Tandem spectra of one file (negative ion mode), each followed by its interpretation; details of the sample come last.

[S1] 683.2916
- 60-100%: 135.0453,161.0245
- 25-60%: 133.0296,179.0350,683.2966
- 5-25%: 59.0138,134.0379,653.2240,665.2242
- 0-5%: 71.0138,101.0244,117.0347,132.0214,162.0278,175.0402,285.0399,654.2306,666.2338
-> Ion C33H47O15-, likely [M-H]- of C33H48O15; structure open. Energy setting: 27.5.
Peaks: 59.0138 C2H3O2- | 71.0138 C3H3O2- | 133.0296 C8H5O2- | 135.0453 C8H7O2- | 161.0245 C9H5O3- | 179.0350 C9H7O4- | 683.2966 precursor

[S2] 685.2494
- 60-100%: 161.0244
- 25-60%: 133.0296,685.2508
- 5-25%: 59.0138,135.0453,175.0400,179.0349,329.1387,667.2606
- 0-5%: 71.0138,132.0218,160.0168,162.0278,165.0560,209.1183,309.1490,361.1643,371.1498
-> Ion C35H41O14-, likely [M-H]- of C35H42O14; structure open. Energy setting: 27.5.
Chance of each structure for C35H42O14 [M-H]-: COc1cc(CC(CO)C(CO)Cc2ccc(OC3OC(COC(=O)C=Cc4ccc(O)c(O)c4)C(O)C(O)C3O)c(OC)c2)ccc1O (in silico), p=0.11 | none of these, p=0.89
Peaks: 59.0138 C2H3O2- | 133.0296 C8H5O2- | 135.0453 C8H7O2- | 161.0244 C9H5O3- | 175.0400 C10H7O3- | 179.0349 C9H7O4- | 209.1183 C12H17O3- | 371.1498 C21H23O6- | 685.2508 precursor

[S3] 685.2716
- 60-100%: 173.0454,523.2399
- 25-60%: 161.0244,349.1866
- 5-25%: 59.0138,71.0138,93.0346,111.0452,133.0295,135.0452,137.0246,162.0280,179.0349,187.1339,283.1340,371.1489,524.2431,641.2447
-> The ion is C32H45O16-. Energy setting: 27.5.
Peaks: 59.0138 C2H3O2- | 71.0138 C3H3O2- | 93.0346 C6H5O- | 111.0452 C6H7O2- | 133.0295 C8H5O2- | 135.0452 C8H7O2- | 137.0246 C7H5O3- | 161.0244 C9H5O3- | 173.0454 C7H9O5- | 179.0349 C9H7O4- | 187.1339 C10H19O3- | 283.1340 C18H19O3- | 349.1866 C16H29O8- | 523.2399 C23H39O13- | 641.2447 C30H41O15- (C2H4O lost)

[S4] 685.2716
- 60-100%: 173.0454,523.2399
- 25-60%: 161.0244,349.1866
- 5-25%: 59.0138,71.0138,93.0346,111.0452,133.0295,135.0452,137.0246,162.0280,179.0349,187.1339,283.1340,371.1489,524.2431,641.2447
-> The ion is C32H45O16-. Energy setting: 27.5.
Peaks: 59.0138 C2H3O2- | 71.0138 C3H3O2- | 93.0346 C6H5O- | 111.0452 C6H7O2- | 133.0295 C8H5O2- | 135.0452 C8H7O2- | 137.0246 C7H5O3- | 161.0244 C9H5O3- | 173.0454 C7H9O5- | 179.0349 C9H7O4- | 187.1339 C10H19O3- | 283.1340 C18H19O3- | 349.1866 C16H29O8- | 523.2399 C23H39O13- | 641.2447 C30H41O15- (C2H4O lost)

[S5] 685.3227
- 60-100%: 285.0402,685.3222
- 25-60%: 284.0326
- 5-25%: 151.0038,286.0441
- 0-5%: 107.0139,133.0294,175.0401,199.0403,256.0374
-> Ion C37H49O12-, likely [M-H]- of C37H50O12; structure open. Likely class: Flavonoids. Energy setting: 27.5.
Chance of each structure for C37H50O12 [M-H]-: CCCCCCCCCCCCCCCC(=O)OCC1OC(Oc2cc(O)c3c(=O)cc(-c4ccc(O)c(O)c4)oc3c2)C(O)C(O)C1O (in silico), p=0.12 | none of these, p=0.88
Peaks: 133.0294 C8H5O2- | 284.0326 C15H8O6-• | 285.0402 C15H9O6- | 685.3222 precursor
